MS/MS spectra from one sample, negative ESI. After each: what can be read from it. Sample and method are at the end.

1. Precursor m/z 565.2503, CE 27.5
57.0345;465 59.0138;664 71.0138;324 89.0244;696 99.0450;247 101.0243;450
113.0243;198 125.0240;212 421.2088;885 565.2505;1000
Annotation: Ion formula C25H41O14-; adduct and structure open.
Peak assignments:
565.2505 = precursor
421.2088 = C19H33O10-
125.0240 = C6H5O3-
113.0243 = C5H5O3-
101.0243 = C4H5O3-
99.0450 = C5H7O2-
89.0244 = C3H5O3-
71.0138 = C3H3O2-
59.0138 = C2H3O2-
57.0345 = C3H5O-

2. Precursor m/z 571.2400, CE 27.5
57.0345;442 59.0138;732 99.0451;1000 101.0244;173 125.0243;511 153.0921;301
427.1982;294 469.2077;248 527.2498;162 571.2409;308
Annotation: Ion formula C27H39O13-; adduct and structure open.
Peak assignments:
571.2409 = precursor
527.2498 = C26H39O11- (CO2 lost)
469.2077 = C23H33O10-
427.1982 = C21H31O9-
153.0921 = C9H13O2-
125.0243 = C6H5O3-
101.0244 = C4H5O3-
99.0451 = C5H7O2-
59.0138 = C2H3O2-
57.0345 = C3H5O-

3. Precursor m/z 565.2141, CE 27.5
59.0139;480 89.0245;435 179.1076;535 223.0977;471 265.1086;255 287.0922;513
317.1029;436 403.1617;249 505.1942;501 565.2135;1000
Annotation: Ion formula C24H37O15-; adduct and structure open.
Peak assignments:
565.2135 = precursor
505.1942 = C22H33O13- (C2H4O2 lost)
403.1617 = C18H27O10-
287.0922 = C16H15O5-
265.1086 = C14H17O5-
223.0977 = C12H15O4-
179.1076 = C11H15O2-
89.0245 = C3H5O3-
59.0139 = C2H3O2-

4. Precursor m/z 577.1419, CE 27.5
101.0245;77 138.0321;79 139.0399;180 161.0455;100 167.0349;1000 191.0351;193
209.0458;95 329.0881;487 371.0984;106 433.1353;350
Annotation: C23H29O17-; most likely C23H30O17 as [M-H]-. No structure assigned. Class: Organooxygen compounds.
Peak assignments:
433.1353 = C18H25O12-
371.0984 = C16H19O10-
329.0881 = C14H17O9-
209.0458 = C10H9O5-
191.0351 = C10H7O4-
167.0349 = C8H7O4-
161.0455 = C6H9O5-
139.0399 = C7H7O3-
101.0245 = C4H5O3-
Structure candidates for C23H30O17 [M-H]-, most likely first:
CC(=O)c1c(O)cc(OC2OC(COC(=O)CC(=O)O)C(O)C(O)C2O)cc1OC1OC(CO)C(O)C(O)C1O (in silico), p=9%
CC(=O)c1c(O)cc(OC2OC(CO)C(O)C(O)C2O)cc1OC1OC(COC(=O)CC(=O)O)C(O)C(O)C1O (in silico), p=4%
something else, p=87%

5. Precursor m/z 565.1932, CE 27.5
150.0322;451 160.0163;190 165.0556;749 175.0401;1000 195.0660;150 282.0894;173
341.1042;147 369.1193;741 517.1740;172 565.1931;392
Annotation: C27H33O13-; most likely C27H34O13 as [M-H]-. No structure assigned.
Peak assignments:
565.1931 = precursor
517.1740 = C26H29O11- (CH4O2 lost)
369.1193 = C17H21O9-
341.1042 = C19H17O6-
282.0894 = C17H14O4-•
195.0660 = C10H11O4-
175.0401 = C10H7O3-
165.0556 = C9H9O3-
150.0322 = C8H6O3-•
Structure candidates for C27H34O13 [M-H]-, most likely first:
COc1cc(C(O)C(CO)Oc2ccc(C=CC(=O)OCC3OC(OC)C(O)C(O)C3O)cc2OC)ccc1O (in silico), p=13%
something else, p=87%

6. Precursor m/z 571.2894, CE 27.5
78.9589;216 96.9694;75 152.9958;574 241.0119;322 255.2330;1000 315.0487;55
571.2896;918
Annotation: Fragments are those of a lysophosphatidylinositol. Mass fits LPI 16:0, C25H49O12P, as [M-H]-.
Peak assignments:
571.2896 = precursor
315.0487 = C9H16O10P-
255.2330 = C16H31O2-
241.0119 = C6H10O8P-
152.9958 = C3H6O5P-
96.9694 = H2O4P-
78.9589 = O3P-

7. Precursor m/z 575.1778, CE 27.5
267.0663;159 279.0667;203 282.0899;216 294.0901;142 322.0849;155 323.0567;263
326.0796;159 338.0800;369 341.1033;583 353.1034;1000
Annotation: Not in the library, but it fragments like a known compound (COc1cc(C2Oc3c(OC)cc(C=CC(=O)OC4CC(O)(C(=O)O)CC(O)C4O)cc3C2CO)ccc1O) offset by +30.0106 = +CH2O. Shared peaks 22, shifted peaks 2. Ion C28H31O13-, neutral C28H32O13. The link is tentative.
Peak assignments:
353.1034 = C20H17O6-
341.1033 = C19H17O6-
338.0800 = C19H14O6-•
326.0796 = C18H14O6-•
323.0567 = C18H11O6-
322.0849 = C19H14O5-•
294.0901 = C18H14O4-•
282.0899 = C17H14O4-•
279.0667 = C17H11O4-
267.0663 = C16H11O4-

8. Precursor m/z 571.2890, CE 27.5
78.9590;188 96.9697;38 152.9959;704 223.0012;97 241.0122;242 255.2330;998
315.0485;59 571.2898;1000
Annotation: Level 3: LPI 16:0 | C25H49O12P | [M-H]-.
Peak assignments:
571.2898 = precursor
315.0485 = C9H16O10P-
255.2330 = C16H31O2-
241.0122 = C6H10O8P-
223.0012 = C6H8O7P-
152.9959 = C3H6O5P-
78.9590 = O3P-

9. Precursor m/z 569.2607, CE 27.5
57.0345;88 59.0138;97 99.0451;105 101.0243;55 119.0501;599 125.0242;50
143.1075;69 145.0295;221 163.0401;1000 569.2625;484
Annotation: Ion formula C28H41O12-; adduct and structure open.
Peak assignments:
569.2625 = precursor
163.0401 = C9H7O3-
145.0295 = C9H5O2-
143.1075 = C8H15O2-
125.0242 = C6H5O3-
119.0501 = C8H7O-
101.0243 = C4H5O3-
99.0451 = C5H7O2-
59.0138 = C2H3O2-
57.0345 = C3H5O-

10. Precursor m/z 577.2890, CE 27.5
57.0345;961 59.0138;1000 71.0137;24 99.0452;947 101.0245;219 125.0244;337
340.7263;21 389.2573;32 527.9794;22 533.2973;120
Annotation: C27H45O13-; most likely C27H46O13 as [M-H]-. No structure assigned.
Peak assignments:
533.2973 = C26H45O11- (CO2 lost)
125.0244 = C6H5O3-
101.0245 = C4H5O3-
99.0452 = C5H7O2-
59.0138 = C2H3O2-
57.0345 = C3H5O-

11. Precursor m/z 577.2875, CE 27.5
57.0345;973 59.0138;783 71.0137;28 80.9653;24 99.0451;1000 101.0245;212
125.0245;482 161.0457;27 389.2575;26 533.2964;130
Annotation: C27H45O13-; most likely C27H46O13 as [M-H]-. No structure assigned.
Peak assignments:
533.2964 = C26H45O11- (CO2 lost)
125.0245 = C6H5O3-
101.0245 = C4H5O3-
99.0451 = C5H7O2-
59.0138 = C2H3O2-
57.0345 = C3H5O-

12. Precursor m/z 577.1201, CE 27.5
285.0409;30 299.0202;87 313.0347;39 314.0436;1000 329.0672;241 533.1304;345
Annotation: C26H25O15-; most likely C26H26O15 as [M-H]-. No structure assigned. Class: Flavonoids.
Peak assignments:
533.1304 = C25H25O13- (CO2 lost)
329.0672 = C17H13O7-
314.0436 = C16H10O7-•
Structure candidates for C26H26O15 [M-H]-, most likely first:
tricin 7-(6-malonylglucoside), COc1cc(-c2cc(=O)c3c(O)cc(OC4OC(COC(=O)CC(=O)O)C(O)C(O)C4O)cc3o2)cc(OC)c1O, p=20%
COc1cc(O)c2c(=O)c(OC3OC(COC(=O)CC(=O)O)C(O)C(O)C3O)c(-c3ccc(OC)c(O)c3)oc2c1 (in silico), p=4%
something else, p=76%

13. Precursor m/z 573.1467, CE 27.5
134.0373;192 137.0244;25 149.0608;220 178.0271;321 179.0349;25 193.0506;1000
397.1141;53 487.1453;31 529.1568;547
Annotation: C24H29O16-; most likely C24H30O16 as [M-H]-. No structure assigned. Class: Organooxygen compounds.
Peak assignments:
529.1568 = C23H29O14- (CO2 lost)
397.1141 = C18H21O10-
193.0506 = C10H9O4-
178.0271 = C9H6O4-•
149.0608 = C9H9O2-
134.0373 = C8H6O2-•
Structure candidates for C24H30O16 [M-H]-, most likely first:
COc1cc(C=CC(=O)O)ccc1OC1OC(COC(=O)CC(=O)O)C(O)C(O)C1OC1OCC(O)(CO)C1O (in silico), p=21%
something else, p=79%

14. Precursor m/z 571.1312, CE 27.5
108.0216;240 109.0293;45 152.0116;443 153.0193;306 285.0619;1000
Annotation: Ion formula C24H27O16-; adduct and structure open. Class: Organooxygen compounds.
Peak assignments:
285.0619 = C12H13O8-
153.0193 = C7H5O4-
152.0116 = C7H4O4-•
109.0293 = C6H5O2-
108.0216 = C6H4O2-•

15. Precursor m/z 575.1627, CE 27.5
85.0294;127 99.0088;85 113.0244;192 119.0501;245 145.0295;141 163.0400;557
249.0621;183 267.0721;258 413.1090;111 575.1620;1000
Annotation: C24H31O16-; most likely C24H32O16 as [M-H]-. No structure assigned.
Peak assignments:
575.1620 = precursor
413.1090 = C18H21O11-
267.0721 = C9H15O9-
249.0621 = C9H13O8-
163.0400 = C9H7O3-
145.0295 = C9H5O2-
119.0501 = C8H7O-
113.0244 = C5H5O3-
99.0088 = C4H3O3-
85.0294 = C4H5O2-

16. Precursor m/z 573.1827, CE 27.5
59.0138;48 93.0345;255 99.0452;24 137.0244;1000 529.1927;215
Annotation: C25H33O15-; most likely C25H34O15 as [M-H]-. No structure assigned.
Peak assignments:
529.1927 = C24H33O13- (CO2 lost)
137.0244 = C7H5O3-
93.0345 = C6H5O-
59.0138 = C2H3O2-

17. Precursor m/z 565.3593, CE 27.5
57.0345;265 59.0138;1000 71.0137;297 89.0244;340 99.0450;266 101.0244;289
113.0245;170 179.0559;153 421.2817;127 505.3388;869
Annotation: Level 4: C28H53O11-.
Peak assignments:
505.3388 = C26H49O9- (C2H4O2 lost)
421.2817 = C21H41O8-
179.0559 = C6H11O6-
113.0245 = C5H5O3-
101.0244 = C4H5O3-
99.0450 = C5H7O2-
89.0244 = C3H5O3-
71.0137 = C3H3O2-
59.0138 = C2H3O2-
57.0345 = C3H5O-

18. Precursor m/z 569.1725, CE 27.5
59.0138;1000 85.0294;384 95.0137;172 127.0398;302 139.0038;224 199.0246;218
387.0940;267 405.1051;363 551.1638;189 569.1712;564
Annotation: Ion formula C22H33O17-; adduct and structure open.
Peak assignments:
569.1712 = precursor
551.1638 = C22H31O16- (H2O lost)
405.1051 = C16H21O12-
387.0940 = C16H19O11-
199.0246 = C8H7O6-
127.0398 = C6H7O3-
95.0137 = C5H3O2-
85.0294 = C4H5O2-
59.0138 = C2H3O2-

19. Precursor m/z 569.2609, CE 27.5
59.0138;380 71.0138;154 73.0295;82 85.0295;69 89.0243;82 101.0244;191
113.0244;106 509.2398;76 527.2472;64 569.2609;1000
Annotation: Ion formula C28H41O12-; adduct and structure open.
Peak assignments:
569.2609 = precursor
509.2398 = C26H37O10- (C2H4O2 lost)
113.0244 = C5H5O3-
101.0244 = C4H5O3-
89.0243 = C3H5O3-
85.0295 = C4H5O2-
73.0295 = C3H5O2-
71.0138 = C3H3O2-
59.0138 = C2H3O2-

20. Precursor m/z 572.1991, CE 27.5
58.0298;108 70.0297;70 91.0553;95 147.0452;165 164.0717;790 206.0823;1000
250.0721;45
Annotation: Precursor ion composition C25H34NO14-; no structure assigned.
Peak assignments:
250.0721 = C12H12NO5-
206.0823 = C11H12NO3-
164.0717 = C9H10NO2-
147.0452 = C9H7O2-
91.0553 = C7H7-
70.0297 = C3H4NO-
58.0298 = C2H4NO-

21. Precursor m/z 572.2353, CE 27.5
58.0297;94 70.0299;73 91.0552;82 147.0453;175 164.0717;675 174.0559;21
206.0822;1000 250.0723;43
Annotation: Level 4: C26H38NO13-.
Peak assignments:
250.0723 = C12H12NO5-
206.0822 = C11H12NO3-
164.0717 = C9H10NO2-
147.0453 = C9H7O2-
91.0552 = C7H7-
70.0299 = C3H4NO-
58.0297 = C2H4NO-

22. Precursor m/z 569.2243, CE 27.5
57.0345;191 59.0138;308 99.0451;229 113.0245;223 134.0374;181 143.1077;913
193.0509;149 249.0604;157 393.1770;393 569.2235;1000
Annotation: Ion formula probably C27H37O13-.
Peak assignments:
569.2235 = precursor
393.1770 = C17H29O10-
193.0509 = C10H9O4-
143.1077 = C8H15O2-
134.0374 = C8H6O2-•
113.0245 = C5H5O3-
99.0451 = C5H7O2-
59.0138 = C2H3O2-
57.0345 = C3H5O-

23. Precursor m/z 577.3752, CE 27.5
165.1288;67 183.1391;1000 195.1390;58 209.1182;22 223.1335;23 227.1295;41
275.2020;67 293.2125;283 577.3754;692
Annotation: Formula C33H54O8 ([M-H]-), rings plus double bonds: 7. No structure assigned.
Peak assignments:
577.3754 = precursor
293.2125 = C18H29O3-
275.2020 = C18H27O2-
227.1295 = C12H19O4-
195.1390 = C12H19O2-
183.1391 = C11H19O2-
165.1288 = C11H17O-

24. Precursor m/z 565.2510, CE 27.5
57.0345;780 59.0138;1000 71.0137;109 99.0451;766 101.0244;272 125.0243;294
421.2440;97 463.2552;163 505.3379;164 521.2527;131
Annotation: C25H41O14-; most likely C25H42O14 as [M-H]-. No structure assigned.
Peak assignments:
463.2552 = C22H39O10-
421.2440 = C20H37O9-
125.0243 = C6H5O3-
101.0244 = C4H5O3-
99.0451 = C5H7O2-
71.0137 = C3H3O2-
59.0138 = C2H3O2-
57.0345 = C3H5O-

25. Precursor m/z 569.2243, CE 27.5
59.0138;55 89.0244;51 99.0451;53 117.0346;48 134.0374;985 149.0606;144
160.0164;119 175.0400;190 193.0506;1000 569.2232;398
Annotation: C27H37O13-; most likely C27H38O13 as [M-H]-. No structure assigned.
Peak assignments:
569.2232 = precursor
193.0506 = C10H9O4-
175.0400 = C10H7O3-
149.0606 = C9H9O2-
134.0374 = C8H6O2-•
117.0346 = C8H5O-
99.0451 = C5H7O2-
89.0244 = C3H5O3-
59.0138 = C2H3O2-
Structure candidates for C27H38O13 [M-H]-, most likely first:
CCC=CCCOC1OC(COC2OCC(O)(COC(=O)C=Cc3ccc(O)c(OC)c3)C2O)C(O)C(O)C1O (in silico), p=16%
something else, p=84%

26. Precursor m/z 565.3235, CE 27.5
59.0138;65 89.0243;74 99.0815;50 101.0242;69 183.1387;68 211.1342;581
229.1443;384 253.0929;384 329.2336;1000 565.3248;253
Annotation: C27H49O12-; most likely C27H50O12 as [M-H]-. No structure assigned.
Peak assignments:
565.3248 = precursor
329.2336 = C18H33O5-
253.0929 = C9H17O8-
229.1443 = C12H21O4-
211.1342 = C12H19O3-
183.1387 = C11H19O2-
101.0242 = C4H5O3-
99.0815 = C6H11O-
89.0243 = C3H5O3-
59.0138 = C2H3O2-

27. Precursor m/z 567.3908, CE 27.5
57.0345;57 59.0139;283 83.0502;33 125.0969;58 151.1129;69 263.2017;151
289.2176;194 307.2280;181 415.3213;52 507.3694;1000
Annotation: Ion formula C32H55O8-; adduct and structure open.
Peak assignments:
507.3694 = C30H51O6- (C2H4O2 lost)
415.3213 = C27H43O3-
307.2280 = C19H31O3-
289.2176 = C19H29O2-
263.2017 = C17H27O2-
151.1129 = C10H15O-
125.0969 = C8H13O-
59.0139 = C2H3O2-
57.0345 = C3H5O-

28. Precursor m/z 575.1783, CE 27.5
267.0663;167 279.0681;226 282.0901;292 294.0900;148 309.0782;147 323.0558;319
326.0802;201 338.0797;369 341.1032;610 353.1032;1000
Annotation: Ion formula C28H31O13-; adduct and structure open. Class: 2-arylbenzofuran flavonoids.
Peak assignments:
353.1032 = C20H17O6-
341.1032 = C19H17O6-
338.0797 = C19H14O6-•
326.0802 = C18H14O6-•
323.0558 = C18H11O6-
309.0782 = C18H13O5-
294.0900 = C18H14O4-•
282.0901 = C17H14O4-•
267.0663 = C16H11O4-

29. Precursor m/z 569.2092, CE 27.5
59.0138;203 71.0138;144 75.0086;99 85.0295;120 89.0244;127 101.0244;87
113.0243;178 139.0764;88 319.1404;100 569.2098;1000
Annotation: Ion formula C23H37O16-; adduct and structure open.
Peak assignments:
569.2098 = precursor
319.1404 = C14H23O8-
139.0764 = C8H11O2-
113.0243 = C5H5O3-
101.0244 = C4H5O3-
89.0244 = C3H5O3-
85.0295 = C4H5O2-
75.0086 = C2H3O3-
71.0138 = C3H3O2-
59.0138 = C2H3O2-

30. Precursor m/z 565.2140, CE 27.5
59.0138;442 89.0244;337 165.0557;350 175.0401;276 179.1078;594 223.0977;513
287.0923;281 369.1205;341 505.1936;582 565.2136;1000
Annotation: Ion formula C24H37O15-; adduct and structure open.
Peak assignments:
565.2136 = precursor
505.1936 = C22H33O13- (C2H4O2 lost)
369.1205 = C17H21O9-
287.0923 = C16H15O5-
223.0977 = C12H15O4-
179.1078 = C11H15O2-
175.0401 = C10H7O3-
165.0557 = C9H9O3-
89.0244 = C3H5O3-
59.0138 = C2H3O2-

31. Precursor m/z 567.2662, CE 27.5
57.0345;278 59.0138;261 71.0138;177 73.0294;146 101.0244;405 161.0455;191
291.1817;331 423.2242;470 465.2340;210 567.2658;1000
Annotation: C25H43O14-; most likely C25H44O14 as [M-H]-. No structure assigned.
Peak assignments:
567.2658 = precursor
465.2340 = C21H37O11-
423.2242 = C19H35O10-
291.1817 = C14H27O6-
161.0455 = C6H9O5-
101.0244 = C4H5O3-
73.0294 = C3H5O2-
71.0138 = C3H3O2-
59.0138 = C2H3O2-
57.0345 = C3H5O-

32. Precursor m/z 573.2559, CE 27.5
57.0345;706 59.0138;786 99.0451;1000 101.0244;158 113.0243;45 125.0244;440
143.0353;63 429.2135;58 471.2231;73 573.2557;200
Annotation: C27H41O13-; most likely C27H42O13 as [M-H]-. No structure assigned.
Peak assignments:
573.2557 = precursor
471.2231 = C23H35O10-
429.2135 = C21H33O9-
143.0353 = C6H7O4-
125.0244 = C6H5O3-
113.0243 = C5H5O3-
101.0244 = C4H5O3-
99.0451 = C5H7O2-
59.0138 = C2H3O2-
57.0345 = C3H5O-

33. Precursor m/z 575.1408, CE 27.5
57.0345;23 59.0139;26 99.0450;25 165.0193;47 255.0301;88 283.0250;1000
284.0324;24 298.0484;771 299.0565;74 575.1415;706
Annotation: C27H27O14-; most likely C27H28O14 as [M-H]-. No structure assigned. Class: Flavonoids.
Peak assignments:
575.1415 = precursor
299.0565 = C16H11O6-
298.0484 = C16H10O6-•
165.0193 = C8H5O4-

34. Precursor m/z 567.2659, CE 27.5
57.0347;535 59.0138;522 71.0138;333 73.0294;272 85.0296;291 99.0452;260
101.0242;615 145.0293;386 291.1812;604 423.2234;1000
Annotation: C25H43O14-; most likely C25H44O14 as [M-H]-. No structure assigned.
Peak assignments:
423.2234 = C19H35O10-
291.1812 = C14H27O6-
145.0293 = C9H5O2-
101.0242 = C4H5O3-
99.0452 = C5H7O2-
85.0296 = C4H5O2-
73.0294 = C3H5O2-
71.0138 = C3H3O2-
59.0138 = C2H3O2-
57.0347 = C3H5O-

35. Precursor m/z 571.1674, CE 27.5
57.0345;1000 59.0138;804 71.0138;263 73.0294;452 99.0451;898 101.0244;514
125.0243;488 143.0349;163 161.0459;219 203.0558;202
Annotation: C25H31O15-; most likely C25H32O15 as [M-H]-. No structure assigned.
Peak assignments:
203.0558 = C8H11O6-
161.0459 = C6H9O5-
143.0349 = C6H7O4-
125.0243 = C6H5O3-
101.0244 = C4H5O3-
99.0451 = C5H7O2-
73.0294 = C3H5O2-
71.0138 = C3H3O2-
59.0138 = C2H3O2-
57.0345 = C3H5O-

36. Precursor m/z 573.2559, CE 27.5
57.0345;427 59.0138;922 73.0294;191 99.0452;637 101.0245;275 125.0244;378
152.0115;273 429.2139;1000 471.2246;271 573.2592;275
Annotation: C27H41O13-; most likely C27H42O13 as [M-H]-. No structure assigned.
Peak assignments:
573.2592 = precursor
471.2246 = C23H35O10-
429.2139 = C21H33O9-
152.0115 = C7H4O4-•
125.0244 = C6H5O3-
101.0245 = C4H5O3-
99.0452 = C5H7O2-
73.0294 = C3H5O2-
59.0138 = C2H3O2-
57.0345 = C3H5O-

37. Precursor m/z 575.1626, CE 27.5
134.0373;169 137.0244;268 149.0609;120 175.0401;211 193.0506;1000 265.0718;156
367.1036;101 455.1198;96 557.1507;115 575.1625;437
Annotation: C24H31O16-; most likely C24H32O16 as [M-H]-. No structure assigned.
Peak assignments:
575.1625 = precursor
557.1507 = C24H29O15- (H2O lost)
455.1198 = C20H23O12-
367.1036 = C17H19O9-
265.0718 = C13H13O6-
193.0506 = C10H9O4-
175.0401 = C10H7O3-
149.0609 = C9H9O2-
137.0244 = C7H5O3-
134.0373 = C8H6O2-•

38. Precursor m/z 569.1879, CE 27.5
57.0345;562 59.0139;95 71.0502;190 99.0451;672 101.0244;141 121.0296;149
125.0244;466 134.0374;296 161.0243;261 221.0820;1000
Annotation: Ion formula C26H33O14-; adduct and structure open.
Peak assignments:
221.0820 = C12H13O4-
161.0243 = C9H5O3-
134.0374 = C8H6O2-•
125.0244 = C6H5O3-
121.0296 = C7H5O2-
101.0244 = C4H5O3-
99.0451 = C5H7O2-
71.0502 = C4H7O-
59.0139 = C2H3O2-
57.0345 = C3H5O-

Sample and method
Species named by the depositors: Astragalus membranaceus
MS platform: Q Exactive
Project: Reference metabolome of Astragalus membranaceus, several tissues, redundant spectra removed
